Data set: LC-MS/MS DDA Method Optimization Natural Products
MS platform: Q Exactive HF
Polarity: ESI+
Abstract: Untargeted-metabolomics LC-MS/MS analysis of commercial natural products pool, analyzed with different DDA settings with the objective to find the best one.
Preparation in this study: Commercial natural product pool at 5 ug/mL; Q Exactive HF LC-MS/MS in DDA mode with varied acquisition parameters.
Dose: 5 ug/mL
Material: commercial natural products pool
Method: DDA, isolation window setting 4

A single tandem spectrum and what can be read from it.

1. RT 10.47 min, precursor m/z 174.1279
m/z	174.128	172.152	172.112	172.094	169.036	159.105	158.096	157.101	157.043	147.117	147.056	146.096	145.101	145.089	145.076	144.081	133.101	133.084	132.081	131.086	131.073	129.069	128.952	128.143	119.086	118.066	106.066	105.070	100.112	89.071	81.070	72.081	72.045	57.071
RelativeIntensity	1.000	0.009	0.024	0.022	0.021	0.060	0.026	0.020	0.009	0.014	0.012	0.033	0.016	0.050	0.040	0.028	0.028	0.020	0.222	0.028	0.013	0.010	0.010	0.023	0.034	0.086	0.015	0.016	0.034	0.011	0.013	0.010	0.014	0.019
Likely formula C12H15N ([M+H]+, ion C12H16N+). Confidence 0.97.
Chance of each structure for C12H15N [M+H]+: 2,2,4-Trimethyl-1,2-dihydroquinoline, CC1=CC(C)(C)Nc2ccccc21: 0.46 | 4-propan-2-yl-1,2-dihydroquinoline, CC(C)C1=CCNc2ccccc21: 0.04 | 3-methyl-2-prop-1-en-2-yl-2,3-dihydro-1H-indole, C=C(C)C1Nc2ccccc2C1C: 0.04 | not listed: 0.46
Annotated peaks: 57.071 = C4H9+ | 72.081 = C4H10N+ | 81.070 = C6H9+ (C6H7N lost) | 105.070 = C8H9+ (C4H7N lost) | 106.066 = C7H8N+ (C5H8 lost) | 118.066 = C8H8N+ (C4H8 lost) | 119.086 = C9H11+ (C3H5N lost) | 129.069 = C10H9+ (C2H7N lost) | 131.086 = C10H11+ (C2H5N lost) | 132.081 = C9H10N+ (C3H6 lost) | 133.101 = C10H13+ (C2H3N lost) | 144.081 = C10H10N+ (C2H6 lost) | 145.089 = C10H11N+• | 145.101 = C11H13+ (CH3N lost) | 146.096 = C10H12N+ (C2H4 lost) | 147.117 = C11H15+ (HCN lost) | 157.101 = C12H13+ (NH3 lost) | 158.096 = C11H12N+ (CH4 lost) | 159.105 = C11H13N+• | 174.128 = C12H16N+ (precursor)
